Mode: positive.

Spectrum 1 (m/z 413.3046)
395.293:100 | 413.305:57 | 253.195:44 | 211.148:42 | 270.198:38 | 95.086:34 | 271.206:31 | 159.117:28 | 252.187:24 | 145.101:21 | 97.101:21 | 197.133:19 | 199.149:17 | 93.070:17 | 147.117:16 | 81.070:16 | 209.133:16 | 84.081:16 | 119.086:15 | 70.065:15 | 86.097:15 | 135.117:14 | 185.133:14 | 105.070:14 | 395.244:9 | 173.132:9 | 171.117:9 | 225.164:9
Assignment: The ion is best explained as C27H41O3+. It comes off at 245 s.
Annotated peaks: 413.305 precursor | 395.293 C27H39O2+ | 271.206 C19H27O+ | 270.198 C19H26O+• | 253.195 C19H25+ | 252.187 C19H24+• | 225.164 C17H21+ | 211.148 C16H19+ | 209.133 C16H17+ | 199.149 C15H19+ | 197.133 C15H17+ | 185.133 C14H17+ | 173.132 C13H17+ | 171.117 C13H15+ | 159.117 C12H15+ | 147.117 C11H15+ | 145.101 C11H13+ | 135.117 C10H15+ | 119.086 C9H11+ | 105.070 C8H9+ | 97.101 C7H13+ | 95.086 C7H11+ | 93.070 C7H9+ | 81.070 C6H9+

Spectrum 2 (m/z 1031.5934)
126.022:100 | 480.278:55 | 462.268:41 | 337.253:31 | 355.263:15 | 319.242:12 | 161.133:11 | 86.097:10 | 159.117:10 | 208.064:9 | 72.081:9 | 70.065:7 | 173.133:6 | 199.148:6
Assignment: Ion formula C52H91N2O14S2+; adduct and structure open. Class: Steroids and steroid derivatives. It comes off at 220 s.
Structure candidates for C26H45NO7S [2M+H]+, most likely first: 30% taurohyocholic acid, CC(CCC(=O)NCCS(=O)(=O)O)C1CCC2C3C(O)C(O)C4CC(O)CCC4(C)C3CCC12C | 70% other
Annotated peaks: 480.278 C26H42NO5S+ | 355.263 C24H35O2+ | 208.064 C7H14NO4S+ | 199.148 C15H19+ | 173.133 C13H17+ | 161.133 C12H17+ | 159.117 C12H15+ | 126.022 C2H8NO3S+ | 86.097 C5H12N+ | 72.081 C4H10N+ | 70.065 C4H8N+

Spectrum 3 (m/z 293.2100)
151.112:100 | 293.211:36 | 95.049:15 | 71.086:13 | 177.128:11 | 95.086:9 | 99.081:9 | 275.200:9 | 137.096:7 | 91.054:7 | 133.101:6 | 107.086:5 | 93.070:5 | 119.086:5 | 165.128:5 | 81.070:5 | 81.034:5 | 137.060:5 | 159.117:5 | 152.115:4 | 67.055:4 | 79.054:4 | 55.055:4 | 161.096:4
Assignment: Ion formula C18H29O3+; adduct and structure open. It comes off at 227 s.
Annotated peaks: 293.211 precursor | 275.200 C18H27O2+ | 177.128 C12H17O+ | 165.128 C11H17O+ | 161.096 C11H13O+ | 159.117 C12H15+ | 151.112 C10H15O+ | 137.096 C9H13O+ | 137.060 C8H9O2+ | 133.101 C10H13+ | 119.086 C9H11+ | 107.086 C8H11+ | 99.081 C6H11O+ | 95.086 C7H11+ | 95.049 C6H7O+ | 93.070 C7H9+ | 91.054 C7H7+ | 81.070 C6H9+ | 81.034 C5H5O+ | 79.054 C6H7+ | 71.086 C5H11+ | 67.055 C5H7+ | 55.055 C4H7+

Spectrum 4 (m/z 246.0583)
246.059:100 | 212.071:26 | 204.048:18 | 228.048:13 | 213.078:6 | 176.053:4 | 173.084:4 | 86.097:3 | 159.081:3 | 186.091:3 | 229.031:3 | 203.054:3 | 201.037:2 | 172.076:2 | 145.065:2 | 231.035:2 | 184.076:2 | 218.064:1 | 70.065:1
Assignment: Likely formula C13H11NO2S ([M+H]+, ion C13H12NO2S+). It comes off at 225 s.
Annotated peaks: 246.059 precursor | 228.048 C13H10NOS+ | 218.064 C12H12NOS+ | 213.078 C13H11NO2+• | 212.071 C13H10NO2+ | 204.048 C11H10NOS+ | 201.037 C12H9OS+ | 186.091 C12H12NO+ | 184.076 C12H10NO+ | 176.053 C10H10NS+ | 173.084 C11H11NO+• | 172.076 C11H10NO+ | 159.081 C11H11O+ | 145.065 C10H9O+

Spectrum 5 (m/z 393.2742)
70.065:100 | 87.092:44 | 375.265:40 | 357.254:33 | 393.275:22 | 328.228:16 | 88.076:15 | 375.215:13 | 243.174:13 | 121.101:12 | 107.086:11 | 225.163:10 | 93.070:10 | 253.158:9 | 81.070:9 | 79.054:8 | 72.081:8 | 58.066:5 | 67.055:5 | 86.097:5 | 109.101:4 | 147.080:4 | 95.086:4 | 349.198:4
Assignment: Likely formula C22H36N2O4 ([M+H]+, ion C22H37N2O4+). It comes off at 248 s.
Annotated peaks: 393.275 precursor | 375.265 C22H35N2O3+ | 357.254 C22H33N2O2+ | 328.228 C21H30NO2+ | 243.174 C17H23O+ | 147.080 C10H11O+ | 121.101 C9H13+ | 109.101 C8H13+ | 107.086 C8H11+ | 95.086 C7H11+ | 93.070 C7H9+ | 88.076 C4H10NO+ | 87.092 C4H11N2+ | 86.097 C5H12N+ | 81.070 C6H9+ | 79.054 C6H7+ | 72.081 C4H10N+ | 70.065 C4H8N+ | 67.055 C5H7+ | 58.066 C3H8N+

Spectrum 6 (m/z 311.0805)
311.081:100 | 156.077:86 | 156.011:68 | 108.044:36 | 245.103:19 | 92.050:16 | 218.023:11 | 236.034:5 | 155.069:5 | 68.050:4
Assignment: [M+H]+ of Sulfadimethoxine (C12H14N4O4S); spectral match. O=S(=O)(Nc1cc(OC)nc(OC)n1)c1ccc(N)cc1 Alternative with the same formula: Sulfadoxine (COc1ncnc(NS(=O)(=O)c2ccc(N)cc2)c1OC). Belongs to Benzenoids / Benzene and substituted derivatives. It comes off at 210 s.
Annotated peaks: 311.081 precursor | 245.103 C12H13N4O2+ | 218.023 C6H8N3O4S+ | 156.077 C6H10N3O2+ | 156.011 C6H6NO2S+ | 108.044 C6H6NO+ | 92.050 C6H6N+

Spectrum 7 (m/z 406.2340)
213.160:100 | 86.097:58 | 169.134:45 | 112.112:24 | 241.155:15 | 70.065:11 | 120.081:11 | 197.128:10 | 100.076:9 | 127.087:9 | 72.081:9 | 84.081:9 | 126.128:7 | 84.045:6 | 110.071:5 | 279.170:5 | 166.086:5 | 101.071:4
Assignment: Likely formula C21H31N3O5 ([M+H]+, ion C21H32N3O5+). It comes off at 208 s.
Annotated peaks: 279.170 C15H23N2O3+ | 241.155 C12H21N2O3+ | 213.160 C11H21N2O2+ | 197.128 C10H17N2O2+ | 169.134 C9H17N2O+ | 166.086 C9H12NO2+ | 127.087 C6H11N2O+ | 126.128 C8H16N+ | 120.081 C8H10N+ | 112.112 C7H14N+ | 110.071 C5H8N3+ | 101.071 C4H9N2O+ | 100.076 C5H10NO+ | 86.097 C5H12N+ | 84.081 C5H10N+ | 84.045 C4H6NO+ | 72.081 C4H10N+ | 70.065 C4H8N+

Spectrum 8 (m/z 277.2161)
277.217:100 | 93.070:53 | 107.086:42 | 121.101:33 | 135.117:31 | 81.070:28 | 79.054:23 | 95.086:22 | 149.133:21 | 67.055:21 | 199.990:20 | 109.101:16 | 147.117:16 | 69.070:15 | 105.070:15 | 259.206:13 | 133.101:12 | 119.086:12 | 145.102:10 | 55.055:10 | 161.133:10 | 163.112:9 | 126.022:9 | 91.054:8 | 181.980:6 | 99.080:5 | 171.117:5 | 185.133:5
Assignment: Ion formula C18H29O2+; adduct and structure open. It comes off at 222 s.
Annotated peaks: 277.217 precursor | 259.206 C18H27O+ | 163.112 C11H15O+ | 161.133 C12H17+ | 149.133 C11H17+ | 147.117 C11H15+ | 145.102 C11H13+ | 135.117 C10H15+ | 133.101 C10H13+ | 121.101 C9H13+ | 119.086 C9H11+ | 109.101 C8H13+ | 107.086 C8H11+ | 105.070 C8H9+ | 99.080 C6H11O+ | 95.086 C7H11+ | 93.070 C7H9+ | 91.054 C7H7+ | 81.070 C6H9+ | 79.054 C6H7+ | 69.070 C5H9+ | 67.055 C5H7+ | 55.055 C4H7+

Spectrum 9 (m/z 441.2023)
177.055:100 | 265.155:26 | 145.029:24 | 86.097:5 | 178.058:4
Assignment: Neutral formula C24H28N2O6 ([M+H]+); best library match Diferuloyl putrescine, SMILES COc1cc(C=CC(=O)NCCCCNC(=O)C=Cc2ccc(O)c(OC)c2)ccc1O. Compound class: Benzenoids > Phenols. It comes off at 214 s.
Annotated peaks: 265.155 C14H21N2O3+ | 177.055 C10H9O3+ feruloyl acylium | 145.029 C9H5O2+

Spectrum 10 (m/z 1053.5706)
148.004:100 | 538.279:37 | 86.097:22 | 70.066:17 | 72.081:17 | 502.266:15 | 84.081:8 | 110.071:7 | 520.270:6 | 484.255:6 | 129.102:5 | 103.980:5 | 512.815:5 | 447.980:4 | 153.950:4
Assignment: Ion formula C52H90N2NaO14S2+; adduct and structure open. Class: Steroids and steroid derivatives. It comes off at 221 s.
Structure candidates for C26H45NO7S [2M+Na]+, most likely first: 13% taurohyocholic acid, CC(CCC(=O)NCCS(=O)(=O)O)C1CCC2C3C(O)C(O)C4CC(O)CCC4(C)C3CCC12C | 7% Taurocholic acid, CC(CCC(=O)NCCS(=O)(=O)O)C1CCC2C3C(O)CC4CC(O)CCC4(C)C3CC(O)C12C | 80% other
Annotated peaks: 129.102 C6H13N2O+ | 103.980 C2H2NO2S+ | 86.097 C5H12N+ | 84.081 C5H10N+ | 72.081 C4H10N+ | 70.066 C4H8N+

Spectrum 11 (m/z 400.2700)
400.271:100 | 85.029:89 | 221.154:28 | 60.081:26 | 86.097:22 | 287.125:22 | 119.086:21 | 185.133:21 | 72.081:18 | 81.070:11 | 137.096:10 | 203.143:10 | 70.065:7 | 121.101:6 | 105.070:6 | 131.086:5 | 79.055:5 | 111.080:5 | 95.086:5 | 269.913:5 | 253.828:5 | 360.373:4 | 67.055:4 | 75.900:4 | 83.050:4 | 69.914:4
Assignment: acylcarnitine; CAR 14:2;O2; C21H37NO6; [M+H]+. It comes off at 246 s.
Annotated peaks: 400.271 precursor | 221.154 C14H21O2+ | 203.143 C14H19O+ | 185.133 C14H17+ | 137.096 C9H13O+ | 131.086 C10H11+ | 121.101 C9H13+ | 119.086 C9H11+ | 111.080 C7H11O+ | 105.070 C8H9+ | 95.086 C7H11+ | 86.097 C5H12N+ | 85.029 C4H5O2+ | 83.050 C5H7O+ | 81.070 C6H9+ | 79.055 C6H7+ | 72.081 C4H10N+ | 70.065 C4H8N+ | 67.055 C5H7+ | 60.081 C3H10N+

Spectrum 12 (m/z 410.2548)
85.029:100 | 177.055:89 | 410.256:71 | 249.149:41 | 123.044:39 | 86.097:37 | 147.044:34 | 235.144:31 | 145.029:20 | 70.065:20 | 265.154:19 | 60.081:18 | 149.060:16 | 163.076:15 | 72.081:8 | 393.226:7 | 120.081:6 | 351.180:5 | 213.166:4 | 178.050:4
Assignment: Fragments are those of a acylcarnitine. Mass fits CAR 15:4;O2, C22H35NO6, as [M+H]+. It comes off at 222 s.
Annotated peaks: 410.256 precursor | 393.226 C22H33O6+ | 351.180 C19H27O6+ | 249.149 C15H21O3+ | 178.050 C9H8NO3+ | 177.055 C10H9O3+ | 163.076 C10H11O2+ | 149.060 C9H9O2+ | 147.044 C9H7O2+ | 145.029 C9H5O2+ | 123.044 C7H7O2+ | 120.081 C8H10N+ | 86.097 C5H12N+ | 85.029 C4H5O2+ | 72.081 C4H10N+ | 70.065 C4H8N+ | 60.081 C3H10N+

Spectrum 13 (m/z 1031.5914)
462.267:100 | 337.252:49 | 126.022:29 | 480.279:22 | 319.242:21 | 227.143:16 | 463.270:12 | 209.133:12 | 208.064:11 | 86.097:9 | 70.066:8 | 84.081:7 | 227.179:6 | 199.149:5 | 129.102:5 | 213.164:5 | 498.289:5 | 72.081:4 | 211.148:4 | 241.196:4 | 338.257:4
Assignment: Ion formula C52H91N2O14S2+; adduct and structure open. Class: Steroids and steroid derivatives. It comes off at 250 s.
Structure candidates for C26H45NO7S [2M+H]+, most likely first: 30% Taurocholic acid, CC(CCC(=O)NCCS(=O)(=O)O)C1CCC2C3C(O)CC4CC(O)CCC4(C)C3CC(O)C12C | 70% other
Annotated peaks: 498.289 C26H44NO6S+ | 462.267 C26H40NO4S+ | 241.196 C18H25+ | 227.179 C17H23+ | 227.143 C16H19O+ | 213.164 C16H21+ | 211.148 C16H19+ | 208.064 C7H14NO4S+ | 199.149 C15H19+ | 129.102 C6H13N2O+ | 126.022 C2H8NO3S+ | 86.097 C5H12N+ | 84.081 C5H10N+ | 72.081 C4H10N+ | 70.066 C4H8N+

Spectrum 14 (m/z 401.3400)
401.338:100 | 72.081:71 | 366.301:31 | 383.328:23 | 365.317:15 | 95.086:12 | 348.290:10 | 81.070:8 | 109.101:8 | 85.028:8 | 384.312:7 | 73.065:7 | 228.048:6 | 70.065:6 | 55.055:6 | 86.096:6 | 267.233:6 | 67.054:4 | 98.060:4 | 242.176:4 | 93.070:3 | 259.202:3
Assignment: Likely formula C22H44N2O4 ([M+H]+, ion C22H45N2O4+). It comes off at 248 s.
Annotated peaks: 401.338 precursor | 384.312 C22H42NO4+ | 383.328 C22H43N2O3+ | 366.301 C22H40NO3+ | 365.317 C22H41N2O2+ | 348.290 C22H38NO2+ | 267.233 C17H31O2+ | 259.202 C13H27N2O3+ | 242.176 C13H24NO3+ | 109.101 C8H13+ | 98.060 C5H8NO+ | 95.086 C7H11+ | 93.070 C7H9+ | 86.096 C5H12N+ | 85.028 C4H5O2+ | 81.070 C6H9+ | 73.065 C4H9O+ | 72.081 C4H10N+ | 70.065 C4H8N+ | 67.054 C5H7+ | 55.055 C4H7+

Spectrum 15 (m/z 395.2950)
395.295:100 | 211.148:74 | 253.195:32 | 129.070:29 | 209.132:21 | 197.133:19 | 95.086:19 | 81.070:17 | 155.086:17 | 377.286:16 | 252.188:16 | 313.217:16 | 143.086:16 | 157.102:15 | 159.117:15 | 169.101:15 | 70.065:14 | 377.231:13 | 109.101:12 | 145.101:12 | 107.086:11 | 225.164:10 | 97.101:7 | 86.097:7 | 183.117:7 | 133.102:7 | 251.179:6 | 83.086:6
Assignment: The ion is best explained as C27H39O2+. It comes off at 245 s.
Annotated peaks: 395.295 precursor | 377.286 C27H37O+ | 313.217 C21H29O2+ | 253.195 C19H25+ | 252.188 C19H24+• | 251.179 C19H23+ | 225.164 C17H21+ | 211.148 C16H19+ | 209.132 C16H17+ | 197.133 C15H17+ | 183.117 C14H15+ | 169.101 C13H13+ | 159.117 C12H15+ | 157.102 C12H13+ | 155.086 C12H11+ | 145.101 C11H13+ | 143.086 C11H11+ | 133.102 C10H13+ | 129.070 C10H9+ | 109.101 C8H13+ | 107.086 C8H11+ | 97.101 C7H13+ | 95.086 C7H11+ | 83.086 C6H11+ | 81.070 C6H9+

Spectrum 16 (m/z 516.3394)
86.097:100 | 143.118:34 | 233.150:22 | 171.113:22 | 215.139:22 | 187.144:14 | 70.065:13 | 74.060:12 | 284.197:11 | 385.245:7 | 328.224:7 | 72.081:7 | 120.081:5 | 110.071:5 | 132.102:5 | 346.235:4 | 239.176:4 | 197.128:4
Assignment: Likely formula C24H45N5O7 ([M+H]+, ion C24H46N5O7+). Class: Carboxylic acids and derivatives. It comes off at 205 s.
Annotated peaks: 385.245 C18H33N4O5+ | 346.235 C16H32N3O5+ | 328.224 C16H30N3O4+ | 284.197 C14H26N3O3+ | 239.176 C13H23N2O2+ | 233.150 C10H21N2O4+ | 215.139 C10H19N2O3+ | 197.128 C10H17N2O2+ | 187.144 C9H19N2O2+ | 171.113 C8H15N2O2+ | 143.118 C7H15N2O+ | 132.102 C6H14NO2+ | 120.081 C8H10N+ | 110.071 C5H8N3+ | 86.097 C5H12N+ | 74.060 C3H8NO+ | 72.081 C4H10N+ | 70.065 C4H8N+

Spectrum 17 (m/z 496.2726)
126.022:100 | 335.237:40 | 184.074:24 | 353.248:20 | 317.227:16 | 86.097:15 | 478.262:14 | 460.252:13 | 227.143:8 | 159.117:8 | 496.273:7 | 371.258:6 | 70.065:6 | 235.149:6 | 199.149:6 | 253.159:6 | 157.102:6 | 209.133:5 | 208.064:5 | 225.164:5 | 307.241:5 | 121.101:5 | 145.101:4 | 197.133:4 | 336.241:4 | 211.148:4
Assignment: Best ion formula, uncertain: C26H42NO6S+. Class: Steroids and steroid derivatives. It comes off at 229 s.
Annotated peaks: 496.273 precursor | 478.262 C26H40NO5S+ | 460.252 C26H38NO4S+ | 371.258 C24H35O3+ | 353.248 C24H33O2+ | 335.237 C24H31O+ | 317.227 C24H29+ | 307.241 C23H31+ | 253.159 C18H21O+ | 235.149 C18H19+ | 227.143 C16H19O+ | 225.164 C17H21+ | 211.148 C16H19+ | 209.133 C16H17+ | 208.064 C7H14NO4S+ | 199.149 C15H19+ | 197.133 C15H17+ | 184.074 C9H12O4+• | 159.117 C12H15+ | 157.102 C12H13+ | 145.101 C11H13+ | 126.022 C2H8NO3S+ | 121.101 C9H13+ | 86.097 C5H12N+ | 70.065 C4H8N+

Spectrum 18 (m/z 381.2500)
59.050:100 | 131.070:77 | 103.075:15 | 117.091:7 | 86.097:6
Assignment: Likely formula C18H36O8 ([M+H]+, ion C18H37O8+). Class: Organooxygen compounds. It comes off at 232 s.
Structure candidates for C18H36O8 [M+H]+, most likely first: 18% CC(O)COC(C)COC(C)COC(C)COC(C)COC(C)C(=O)O (in silico) | 5% CC(O)COC(C)COC(C)COC(C)C(=O)OC(C)COC(C)CO | 3% CC(O)COC(C)COC(C)COC(C)COC(C)COCCC(=O)O | 74% other
Annotated peaks: 131.070 C6H11O3+ | 117.091 C6H13O2+ | 103.075 C5H11O2+ | 59.050 C3H7O+

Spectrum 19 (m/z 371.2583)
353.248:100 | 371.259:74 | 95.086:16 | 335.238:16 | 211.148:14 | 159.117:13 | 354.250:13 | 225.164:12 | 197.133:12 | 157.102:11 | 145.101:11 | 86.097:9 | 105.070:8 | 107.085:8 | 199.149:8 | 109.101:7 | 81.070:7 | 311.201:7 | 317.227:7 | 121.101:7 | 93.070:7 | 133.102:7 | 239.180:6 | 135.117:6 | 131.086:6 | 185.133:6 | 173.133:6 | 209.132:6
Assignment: Ion formula C24H35O3+; adduct and structure open. Class: Steroids and steroid derivatives. It comes off at 234 s.
Annotated peaks: 371.259 precursor | 353.248 C24H33O2+ | 335.238 C24H31O+ | 317.227 C24H29+ | 311.201 C21H27O2+ | 239.180 C18H23+ | 225.164 C17H21+ | 211.148 C16H19+ | 209.132 C16H17+ | 199.149 C15H19+ | 197.133 C15H17+ | 185.133 C14H17+ | 173.133 C13H17+ | 159.117 C12H15+ | 157.102 C12H13+ | 145.101 C11H13+ | 135.117 C10H15+ | 133.102 C10H13+ | 131.086 C10H11+ | 121.101 C9H13+ | 109.101 C8H13+ | 107.085 C8H11+ | 105.070 C8H9+ | 95.086 C7H11+ | 93.070 C7H9+ | 81.070 C6H9+

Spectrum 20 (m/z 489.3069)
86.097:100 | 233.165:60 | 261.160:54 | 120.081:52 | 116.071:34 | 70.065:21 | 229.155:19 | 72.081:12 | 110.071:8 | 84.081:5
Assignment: Ion formula C26H41N4O5+; adduct and structure open. Class: Polypeptides. It comes off at 229 s.
Annotated peaks: 261.160 C15H21N2O2+ | 233.165 C14H21N2O+ | 229.155 C11H21N2O3+ | 120.081 C8H10N+ | 116.071 C5H10NO2+ | 110.071 C5H8N3+ | 86.097 C5H12N+ | 84.081 C5H10N+ | 72.081 C4H10N+ | 70.065 C4H8N+

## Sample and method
Sample origin: Mus musculus
Instrument: Q Exactive
Preparation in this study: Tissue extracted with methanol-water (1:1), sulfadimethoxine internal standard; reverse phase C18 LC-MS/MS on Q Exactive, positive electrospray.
Sample: extract: methanol-water (1:1); method: reverse phase C18, positive ESI, Q Exactive; material: caecum
Study: ABX 3D Mouse Plates 1-16
Tags: 3DMouse
